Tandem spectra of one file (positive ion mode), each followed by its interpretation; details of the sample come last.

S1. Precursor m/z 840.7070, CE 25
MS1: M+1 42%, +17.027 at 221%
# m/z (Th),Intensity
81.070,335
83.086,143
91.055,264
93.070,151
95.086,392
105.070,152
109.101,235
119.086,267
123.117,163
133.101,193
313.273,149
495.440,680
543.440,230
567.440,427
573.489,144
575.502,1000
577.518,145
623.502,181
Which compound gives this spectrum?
[M+NH4]+ of TG 50:6, C53H90O6 (rule-based lipid annotation). Sum composition; the individual chains are not resolved. Eluted at 15.6 min.
Annotated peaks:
  81.070 C6H9+
  83.086 C6H11+
  91.055 C7H7+
  93.070 C7H9+
  95.086 C7H11+
  105.070 C8H9+
  109.101 C8H13+
  119.086 C9H11+
  123.117 C9H15+
  133.101 C10H13+
  313.273 C19H37O3+
  495.440 C31H59O4+
  543.440 C35H59O4+
  567.440 C37H59O4+
  573.489 C37H65O4+
  575.502 C37H67O4+
  577.518 C37H69O4+
  623.502 C41H67O4+

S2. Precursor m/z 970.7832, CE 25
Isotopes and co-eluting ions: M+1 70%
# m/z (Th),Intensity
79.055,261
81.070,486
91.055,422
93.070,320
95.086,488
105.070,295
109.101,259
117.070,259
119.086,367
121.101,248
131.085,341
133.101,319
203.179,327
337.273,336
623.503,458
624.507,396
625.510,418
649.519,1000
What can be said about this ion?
Ion formula C63H104NO6+; adduct and structure open. Eluted at 15.6 min.
Annotated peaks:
  79.055 C6H7+
  81.070 C6H9+
  91.055 C7H7+
  93.070 C7H9+
  95.086 C7H11+
  105.070 C8H9+
  109.101 C8H13+
  117.070 C9H9+
  119.086 C9H11+
  121.101 C9H13+
  131.085 C10H11+
  133.101 C10H13+
  203.179 C15H23+
  337.273 C21H37O3+
  623.503 C41H67O4+
  625.510 C40H67NO4+•
  649.519 C43H69O4+

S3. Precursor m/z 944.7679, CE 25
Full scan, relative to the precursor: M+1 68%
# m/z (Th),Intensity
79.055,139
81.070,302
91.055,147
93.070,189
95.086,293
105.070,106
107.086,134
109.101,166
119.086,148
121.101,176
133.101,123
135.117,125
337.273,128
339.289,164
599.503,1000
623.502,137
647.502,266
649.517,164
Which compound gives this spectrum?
Level 3: TG 58:10 | C61H98O6 | [M+NH4]+. Sum composition; the individual chains are not resolved. Eluted at 15.7 min.
Annotated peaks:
  79.055 C6H7+
  81.070 C6H9+
  91.055 C7H7+
  93.070 C7H9+
  95.086 C7H11+
  105.070 C8H9+
  107.086 C8H11+
  109.101 C8H13+
  119.086 C9H11+
  121.101 C9H13+
  133.101 C10H13+
  135.117 C10H15+
  337.273 C21H37O3+
  339.289 C21H39O3+
  599.503 C39H67O4+
  623.502 C41H67O4+
  647.502 C43H67O4+
  649.517 C43H69O4+

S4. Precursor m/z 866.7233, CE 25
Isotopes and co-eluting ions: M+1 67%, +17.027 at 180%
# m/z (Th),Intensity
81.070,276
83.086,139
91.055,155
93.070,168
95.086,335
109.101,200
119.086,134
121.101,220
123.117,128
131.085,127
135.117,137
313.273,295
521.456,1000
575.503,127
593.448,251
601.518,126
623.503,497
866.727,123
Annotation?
C55H96NO6+; most likely C55H92O6 as [M+NH4]+. No structure assigned. Eluted at 15.7 min.
Annotated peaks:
  81.070 C6H9+
  83.086 C6H11+
  91.055 C7H7+
  93.070 C7H9+
  95.086 C7H11+
  109.101 C8H13+
  119.086 C9H11+
  121.101 C9H13+
  123.117 C9H15+
  131.085 C10H11+
  135.117 C10H15+
  313.273 C19H37O3+
  521.456 C33H61O4+
  575.503 C37H67O4+
  601.518 C39H69O4+
  623.503 C41H67O4+
  866.727 precursor

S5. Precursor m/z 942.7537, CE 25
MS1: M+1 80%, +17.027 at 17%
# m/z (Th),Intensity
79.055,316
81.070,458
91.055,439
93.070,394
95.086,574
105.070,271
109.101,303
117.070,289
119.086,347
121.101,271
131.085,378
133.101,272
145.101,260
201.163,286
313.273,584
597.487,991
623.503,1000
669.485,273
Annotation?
[M+NH4]+ of TG 58:11, C61H96O6 (rule-based lipid annotation). Eluted at 15.6 min.
Annotated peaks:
  79.055 C6H7+
  81.070 C6H9+
  91.055 C7H7+
  93.070 C7H9+
  95.086 C7H11+
  105.070 C8H9+
  109.101 C8H13+
  117.070 C9H9+
  119.086 C9H11+
  121.101 C9H13+
  131.085 C10H11+
  133.101 C10H13+
  145.101 C11H13+
  201.163 C15H21+
  313.273 C19H37O3+
  597.487 C39H65O4+
  623.503 C41H67O4+

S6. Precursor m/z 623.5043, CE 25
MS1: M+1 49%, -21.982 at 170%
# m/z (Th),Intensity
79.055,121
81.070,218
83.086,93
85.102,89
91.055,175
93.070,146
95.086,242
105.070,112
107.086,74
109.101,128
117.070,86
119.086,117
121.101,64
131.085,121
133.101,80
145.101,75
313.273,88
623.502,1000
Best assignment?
C41H67O4+; most likely C41H68O5 as [M+H-H2O]+. No structure assigned. Class: Glycerolipids. Eluted at 15.6 min.
Annotated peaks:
  79.055 C6H7+
  81.070 C6H9+
  83.086 C6H11+
  85.102 C6H13+
  91.055 C7H7+
  93.070 C7H9+
  95.086 C7H11+
  105.070 C8H9+
  107.086 C8H11+
  109.101 C8H13+
  117.070 C9H9+
  119.086 C9H11+
  121.101 C9H13+
  131.085 C10H11+
  133.101 C10H13+
  145.101 C11H13+
  313.273 C19H37O3+
  623.502 precursor

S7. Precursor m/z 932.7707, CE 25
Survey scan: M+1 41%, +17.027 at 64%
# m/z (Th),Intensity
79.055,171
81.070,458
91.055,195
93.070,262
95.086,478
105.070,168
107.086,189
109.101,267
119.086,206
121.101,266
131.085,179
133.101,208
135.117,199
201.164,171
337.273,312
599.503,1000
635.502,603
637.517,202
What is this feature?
[M+NH4]+ of TG 57:9, C60H98O6 (rule-based lipid annotation). Eluted at 15.6 min.
Annotated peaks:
  79.055 C6H7+
  81.070 C6H9+
  91.055 C7H7+
  93.070 C7H9+
  95.086 C7H11+
  105.070 C8H9+
  107.086 C8H11+
  109.101 C8H13+
  119.086 C9H11+
  121.101 C9H13+
  131.085 C10H11+
  133.101 C10H13+
  135.117 C10H15+
  201.164 C15H21+
  599.503 C39H67O4+
  635.502 C42H67O4+
  637.517 C42H69O4+

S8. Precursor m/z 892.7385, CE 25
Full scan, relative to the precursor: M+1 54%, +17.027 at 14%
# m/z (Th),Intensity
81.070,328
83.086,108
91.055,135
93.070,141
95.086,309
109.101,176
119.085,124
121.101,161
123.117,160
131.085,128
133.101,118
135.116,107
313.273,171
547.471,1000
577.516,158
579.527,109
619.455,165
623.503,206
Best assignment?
Lipid: TG 54:8 (C57H94O6, [M+NH4]+). Eluted at 15.6 min.
Annotated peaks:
  81.070 C6H9+
  83.086 C6H11+
  91.055 C7H7+
  93.070 C7H9+
  95.086 C7H11+
  109.101 C8H13+
  119.085 C9H11+
  121.101 C9H13+
  123.117 C9H15+
  131.085 C10H11+
  133.101 C10H13+
  135.116 C10H15+
  313.273 C19H37O3+
  547.471 C35H63O4+
  623.503 C41H67O4+

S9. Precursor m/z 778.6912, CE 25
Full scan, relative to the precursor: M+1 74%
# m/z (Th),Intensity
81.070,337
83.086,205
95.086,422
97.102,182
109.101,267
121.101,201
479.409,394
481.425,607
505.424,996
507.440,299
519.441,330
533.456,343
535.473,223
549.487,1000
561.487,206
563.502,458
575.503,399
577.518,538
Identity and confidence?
[M+NH4]+ of TG 45:2, C48H88O6 (rule-based lipid annotation). Eluted at 15.6 min.
Annotated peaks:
  81.070 C6H9+
  83.086 C6H11+
  95.086 C7H11+
  97.102 C7H13+
  109.101 C8H13+
  121.101 C9H13+
  479.409 C30H55O4+
  481.425 C30H57O4+
  505.424 C32H57O4+
  507.440 C32H59O4+
  519.441 C33H59O4+
  533.456 C34H61O4+
  535.473 C34H63O4+
  549.487 C35H65O4+
  561.487 C36H65O4+
  563.502 C36H67O4+
  575.503 C37H67O4+
  577.518 C37H69O4+

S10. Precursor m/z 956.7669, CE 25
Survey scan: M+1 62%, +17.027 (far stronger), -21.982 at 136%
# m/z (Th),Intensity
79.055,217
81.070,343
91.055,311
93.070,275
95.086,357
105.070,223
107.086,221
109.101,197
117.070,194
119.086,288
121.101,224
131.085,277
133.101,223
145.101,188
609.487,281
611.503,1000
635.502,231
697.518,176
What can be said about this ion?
Best ion formula, uncertain: C62H102NO6+. Eluted at 15.5 min.
Annotated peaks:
  79.055 C6H7+
  81.070 C6H9+
  91.055 C7H7+
  93.070 C7H9+
  95.086 C7H11+
  105.070 C8H9+
  107.086 C8H11+
  109.101 C8H13+
  117.070 C9H9+
  119.086 C9H11+
  121.101 C9H13+
  131.085 C10H11+
  133.101 C10H13+
  145.101 C11H13+
  609.487 C40H65O4+
  611.503 C40H67O4+
  635.502 C42H67O4+
  697.518 C47H69O4+

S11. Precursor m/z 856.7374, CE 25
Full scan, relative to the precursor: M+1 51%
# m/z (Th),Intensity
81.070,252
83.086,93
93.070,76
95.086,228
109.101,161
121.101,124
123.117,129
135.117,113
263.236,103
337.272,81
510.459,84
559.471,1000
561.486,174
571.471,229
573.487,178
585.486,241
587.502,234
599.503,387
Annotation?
Lipid: TG 51:5 (C54H94O6, [M+NH4]+). Eluted at 15.6 min.
Annotated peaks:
  81.070 C6H9+
  83.086 C6H11+
  93.070 C7H9+
  95.086 C7H11+
  109.101 C8H13+
  121.101 C9H13+
  123.117 C9H15+
  135.117 C10H15+
  263.236 C18H31O+
  559.471 C36H63O4+
  571.471 C37H63O4+
  573.487 C37H65O4+
  585.486 C38H65O4+
  587.502 C38H67O4+
  599.503 C39H67O4+

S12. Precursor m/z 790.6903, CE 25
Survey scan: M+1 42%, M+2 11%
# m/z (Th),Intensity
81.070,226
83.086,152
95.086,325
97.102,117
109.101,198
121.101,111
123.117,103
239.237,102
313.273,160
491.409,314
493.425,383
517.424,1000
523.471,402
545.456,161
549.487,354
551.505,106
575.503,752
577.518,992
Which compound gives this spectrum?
[M+NH4]+ of TG 46:3, C49H88O6 (rule-based lipid annotation). Eluted at 15.5 min.
Annotated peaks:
  81.070 C6H9+
  83.086 C6H11+
  95.086 C7H11+
  97.102 C7H13+
  109.101 C8H13+
  121.101 C9H13+
  123.117 C9H15+
  239.237 C16H31O+
  313.273 C19H37O3+
  491.409 C31H55O4+
  493.425 C31H57O4+
  517.424 C33H57O4+
  523.471 C33H63O4+
  545.456 C35H61O4+
  549.487 C35H65O4+
  551.505 C35H67O4+
  575.503 C37H67O4+
  577.518 C37H69O4+

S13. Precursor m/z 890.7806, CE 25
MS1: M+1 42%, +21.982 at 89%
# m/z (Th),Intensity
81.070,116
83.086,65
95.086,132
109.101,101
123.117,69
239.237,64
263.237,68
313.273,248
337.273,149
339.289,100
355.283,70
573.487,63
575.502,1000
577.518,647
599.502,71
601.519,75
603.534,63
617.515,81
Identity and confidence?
Best ion formula, uncertain: C55H104NO7+. Eluted at 15.6 min.
Annotated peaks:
  81.070 C6H9+
  83.086 C6H11+
  95.086 C7H11+
  109.101 C8H13+
  123.117 C9H15+
  239.237 C16H31O+
  263.237 C18H31O+
  339.289 C21H39O3+
  573.487 C37H65O4+
  575.502 C37H67O4+
  577.518 C37H69O4+
  601.519 C39H69O4+
  603.534 C39H71O4+
  617.515 C39H69O5+

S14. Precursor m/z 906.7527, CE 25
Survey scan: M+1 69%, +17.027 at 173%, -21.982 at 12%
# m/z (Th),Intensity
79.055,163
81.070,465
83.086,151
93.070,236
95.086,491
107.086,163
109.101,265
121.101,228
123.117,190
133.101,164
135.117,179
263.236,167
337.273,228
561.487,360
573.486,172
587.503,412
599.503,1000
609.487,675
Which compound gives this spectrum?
[M+NH4]+ of TG 55:8, C58H96O6 (rule-based lipid annotation). Eluted at 15.6 min.
Annotated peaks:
  79.055 C6H7+
  81.070 C6H9+
  83.086 C6H11+
  93.070 C7H9+
  95.086 C7H11+
  107.086 C8H11+
  109.101 C8H13+
  121.101 C9H13+
  123.117 C9H15+
  133.101 C10H13+
  135.117 C10H15+
  337.273 C21H37O3+
  561.487 C36H65O4+
  573.486 C37H65O4+
  587.503 C38H67O4+
  599.503 C39H67O4+
  609.487 C40H65O4+

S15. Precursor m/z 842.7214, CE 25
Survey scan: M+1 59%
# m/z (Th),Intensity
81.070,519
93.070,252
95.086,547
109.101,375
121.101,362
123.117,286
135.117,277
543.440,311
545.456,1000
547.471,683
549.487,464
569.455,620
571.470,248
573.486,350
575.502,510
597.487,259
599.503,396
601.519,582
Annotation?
triacylglycerol; TG 50:5; C53H92O6; [M+NH4]+. Eluted at 15.5 min.
Annotated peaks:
  81.070 C6H9+
  93.070 C7H9+
  95.086 C7H11+
  109.101 C8H13+
  121.101 C9H13+
  123.117 C9H15+
  135.117 C10H15+
  543.440 C35H59O4+
  545.456 C35H61O4+
  547.471 C35H63O4+
  549.487 C35H65O4+
  569.455 C37H61O4+
  575.502 C37H67O4+
  597.487 C39H65O4+
  599.503 C39H67O4+
  601.519 C39H69O4+

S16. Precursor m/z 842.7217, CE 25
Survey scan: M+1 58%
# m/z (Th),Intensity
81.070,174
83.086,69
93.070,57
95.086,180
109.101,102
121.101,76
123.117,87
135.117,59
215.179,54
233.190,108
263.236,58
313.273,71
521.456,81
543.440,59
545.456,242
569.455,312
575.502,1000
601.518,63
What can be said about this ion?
[M+NH4]+ of TG 50:5, C53H92O6 (rule-based lipid annotation). Sum composition; the individual chains are not resolved. Eluted at 15.6 min.
Annotated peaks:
  81.070 C6H9+
  83.086 C6H11+
  93.070 C7H9+
  95.086 C7H11+
  109.101 C8H13+
  121.101 C9H13+
  123.117 C9H15+
  135.117 C10H15+
  215.179 C16H23+
  233.190 C16H25O+
  313.273 C19H37O3+
  521.456 C33H61O4+
  543.440 C35H59O4+
  545.456 C35H61O4+
  569.455 C37H61O4+
  575.502 C37H67O4+
  601.518 C39H69O4+

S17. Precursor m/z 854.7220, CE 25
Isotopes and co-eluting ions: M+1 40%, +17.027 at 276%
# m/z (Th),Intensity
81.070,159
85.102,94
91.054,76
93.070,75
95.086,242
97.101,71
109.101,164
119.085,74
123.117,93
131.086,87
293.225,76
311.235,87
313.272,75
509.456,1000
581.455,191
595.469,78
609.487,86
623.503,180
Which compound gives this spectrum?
Level 3: TG 51:6 | C54H92O6 | [M+NH4]+. Sum composition; the individual chains are not resolved. Eluted at 15.7 min.
Annotated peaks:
  81.070 C6H9+
  85.102 C6H13+
  91.054 C7H7+
  93.070 C7H9+
  95.086 C7H11+
  97.101 C7H13+
  109.101 C8H13+
  119.085 C9H11+
  123.117 C9H15+
  131.086 C10H11+
  509.456 C32H61O4+
  581.455 C38H61O4+
  609.487 C40H65O4+
  623.503 C41H67O4+

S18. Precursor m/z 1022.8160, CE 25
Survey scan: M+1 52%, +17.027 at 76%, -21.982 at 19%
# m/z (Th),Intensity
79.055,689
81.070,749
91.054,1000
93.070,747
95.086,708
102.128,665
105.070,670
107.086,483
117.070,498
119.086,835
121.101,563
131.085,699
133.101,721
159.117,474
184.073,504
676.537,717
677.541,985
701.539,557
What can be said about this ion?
Level 4: C67H108NO6+. Eluted at 15.6 min.
Annotated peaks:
  79.055 C6H7+
  81.070 C6H9+
  91.054 C7H7+
  93.070 C7H9+
  95.086 C7H11+
  102.128 C6H16N+
  105.070 C8H9+
  107.086 C8H11+
  117.070 C9H9+
  119.086 C9H11+
  121.101 C9H13+
  131.085 C10H11+
  133.101 C10H13+
  159.117 C12H15+
  184.073 C9H12O4+•
  677.541 C44H71NO4+•
  701.539 C46H71NO4+•

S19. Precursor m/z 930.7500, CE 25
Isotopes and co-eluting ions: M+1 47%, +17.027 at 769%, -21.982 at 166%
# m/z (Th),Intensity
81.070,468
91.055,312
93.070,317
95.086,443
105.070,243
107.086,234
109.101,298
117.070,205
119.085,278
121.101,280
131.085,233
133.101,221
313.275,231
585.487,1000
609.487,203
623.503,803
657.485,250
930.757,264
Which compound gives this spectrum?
C60H100NO6+; most likely C60H96O6 as [M+NH4]+. No structure assigned. Eluted at 15.7 min.
Annotated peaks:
  81.070 C6H9+
  91.055 C7H7+
  93.070 C7H9+
  95.086 C7H11+
  105.070 C8H9+
  107.086 C8H11+
  109.101 C8H13+
  117.070 C9H9+
  119.085 C9H11+
  121.101 C9H13+
  131.085 C10H11+
  133.101 C10H13+
  313.275 C19H37O3+
  585.487 C38H65O4+
  609.487 C40H65O4+
  623.503 C41H67O4+
  930.757 precursor

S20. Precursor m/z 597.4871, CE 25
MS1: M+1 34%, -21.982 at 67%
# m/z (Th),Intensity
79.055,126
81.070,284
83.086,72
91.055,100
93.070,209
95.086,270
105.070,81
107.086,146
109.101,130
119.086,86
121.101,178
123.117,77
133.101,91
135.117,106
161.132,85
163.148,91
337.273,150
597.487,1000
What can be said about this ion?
Ion formula C39H65O4+; adduct and structure open. Eluted at 15.6 min.
Annotated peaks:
  79.055 C6H7+
  81.070 C6H9+
  83.086 C6H11+
  91.055 C7H7+
  93.070 C7H9+
  95.086 C7H11+
  105.070 C8H9+
  107.086 C8H11+
  109.101 C8H13+
  119.086 C9H11+
  121.101 C9H13+
  123.117 C9H15+
  133.101 C10H13+
  135.117 C10H15+
  161.132 C12H17+
  163.148 C12H19+
  597.487 precursor

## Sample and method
MS platform: Thermo Q Exactive Plus Orbitrap
Run type: pooled QC
Method: positive mode, reversed phase C18
Run details: chromatography: Reversed phase; ACQUITY UPLC CSH C18 (100 x 2.1mm,1.7um); material: Liver
Study: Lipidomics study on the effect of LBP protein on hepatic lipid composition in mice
